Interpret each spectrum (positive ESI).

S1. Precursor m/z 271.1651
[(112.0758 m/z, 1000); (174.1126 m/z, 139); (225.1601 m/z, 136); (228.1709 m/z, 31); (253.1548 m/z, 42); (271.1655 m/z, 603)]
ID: Likely formula C13H22N2O4 ([M+H]+, ion C13H23N2O4+). Likely class: Carboxylic acids and derivatives. Confidence 0.98. Elutes at 1.5 min.
Assigned peaks: m/z 271.1655 C13H23N2O4+ (precursor) | m/z 253.1548 C13H21N2O3+ (loss of H2O) | m/z 225.1601 C12H21N2O2+ (loss of CH2O2) | m/z 174.1126 C8H16NO3+ (loss of C5H7NO) | m/z 112.0758 C6H10NO+ (loss of C7H13NO3)

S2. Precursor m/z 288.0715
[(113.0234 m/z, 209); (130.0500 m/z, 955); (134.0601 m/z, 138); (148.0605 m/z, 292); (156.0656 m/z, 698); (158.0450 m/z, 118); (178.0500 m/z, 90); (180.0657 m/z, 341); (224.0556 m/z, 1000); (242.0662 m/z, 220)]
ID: The ion is C11H14NO8+. Likely class: Carboxylic acids and derivatives. Confidence 1.00. Elutes at 1.5 min.
Assigned peaks: m/z 242.0662 C10H12NO6+ (loss of CH2O2) | m/z 224.0556 C10H10NO5+ (loss of CH2O2 + H2O) | m/z 180.0657 C9H10NO3+ (loss of C2H4O5) | m/z 178.0500 C9H8NO3+ (loss of C2H6O5) | m/z 158.0450 C6H8NO4+ (loss of C5H6O4) | m/z 156.0656 C7H10NO3+ (loss of C4H4O5) | m/z 148.0605 C5H10NO4+ (loss of C6H4O4) | m/z 134.0601 C8H8NO+ (loss of C3H6O7) | m/z 130.0500 C5H8NO3+ (loss of C6H6O5) | m/z 113.0234 C5H5O3+ (loss of C6H9NO5)

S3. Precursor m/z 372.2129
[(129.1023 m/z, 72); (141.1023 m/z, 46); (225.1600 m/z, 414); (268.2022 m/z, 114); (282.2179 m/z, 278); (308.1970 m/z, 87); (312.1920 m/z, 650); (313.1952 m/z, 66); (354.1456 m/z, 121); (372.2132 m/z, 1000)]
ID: Likely formula C17H29N3O6 ([M+H]+, ion C17H30N3O6+). Confidence 0.84. Elutes at 1.5 min.
Assigned peaks: m/z 372.2132 C17H30N3O6+ (precursor) | m/z 312.1920 C15H26N3O4+ (loss of C2H4O2) | m/z 308.1970 C16H26N3O3+ (loss of CH2O2 + H2O) | m/z 282.2179 C15H28N3O2+ (loss of C2H2O4) | m/z 268.2022 C14H26N3O2+ (loss of C3H4O4) | m/z 225.1600 C12H21N2O2+ (loss of C5H9NO4) | m/z 141.1023 C7H13N2O+ | m/z 129.1023 C6H13N2O+

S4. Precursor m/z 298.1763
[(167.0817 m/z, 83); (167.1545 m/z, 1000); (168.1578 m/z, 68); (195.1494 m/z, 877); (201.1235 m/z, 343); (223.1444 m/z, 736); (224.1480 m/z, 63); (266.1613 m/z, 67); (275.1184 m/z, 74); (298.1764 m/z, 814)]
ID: Ion formula probably C14H24N3O4+. Confidence 0.52. Elutes at 1.5 min.
Assigned peaks: m/z 298.1764 C14H24N3O4+ (precursor) | m/z 223.1444 C12H19N2O2+ (loss of C2H5NO2) | m/z 195.1494 C11H19N2O+ (loss of C3H5NO3) | m/z 167.1545 C10H19N2+ (loss of C4H5NO4) | m/z 167.0817 C8H11N2O2+ (loss of C6H13NO2)

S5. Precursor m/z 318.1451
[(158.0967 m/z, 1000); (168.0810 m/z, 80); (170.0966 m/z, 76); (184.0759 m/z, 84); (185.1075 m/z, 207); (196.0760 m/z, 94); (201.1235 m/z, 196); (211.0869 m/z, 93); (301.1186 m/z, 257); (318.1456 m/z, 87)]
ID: Likely formula C16H19N3O4 ([M+H]+, ion C16H20N3O4+). Likely class: Harmala alkaloids. Confidence 0.97. Elutes at 1.6 min.
Assigned peaks: m/z 318.1456 C16H20N3O4+ (precursor) | m/z 301.1186 C16H17N2O4+ (loss of NH3) | m/z 211.0869 C13H11N2O+ (loss of C3H9NO3) | m/z 196.0760 C13H10NO+ (loss of C3H10N2O3) | m/z 185.1075 C12H13N2+ (loss of C4H7NO4) | m/z 184.0759 C12H10NO+ (loss of C4H10N2O3) | m/z 170.0966 C12H12N+ (loss of C4H8N2O4) | m/z 168.0810 C12H10N+ (loss of C4H10N2O4) | m/z 158.0967 C11H12N+ (loss of C5H8N2O4)
Ranked candidates for C16H19N3O4 [M+H]+: 0.14 CC1NC(C(=O)NC(CO)C(=O)O)Cc2c1[nH]c1ccccc21 (in silico) | 0.86 not listed

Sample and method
Source: Streptomyces sp. BK340
Acquired on: Q Exactive
Preparation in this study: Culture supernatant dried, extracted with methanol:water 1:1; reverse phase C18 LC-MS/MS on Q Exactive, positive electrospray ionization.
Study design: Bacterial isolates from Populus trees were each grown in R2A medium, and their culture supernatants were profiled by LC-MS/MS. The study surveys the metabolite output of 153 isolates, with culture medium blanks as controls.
This injection: method: C18 reverse phase, positive mode, Q Exactive; strain: Streptomyces sp. BK340; medium: R2A; extract: methanol-water (1:1); material: culture supernatant
Title: Populus trees 153 microbial isolates
Keywords: Populus tree, Plant-microbiome
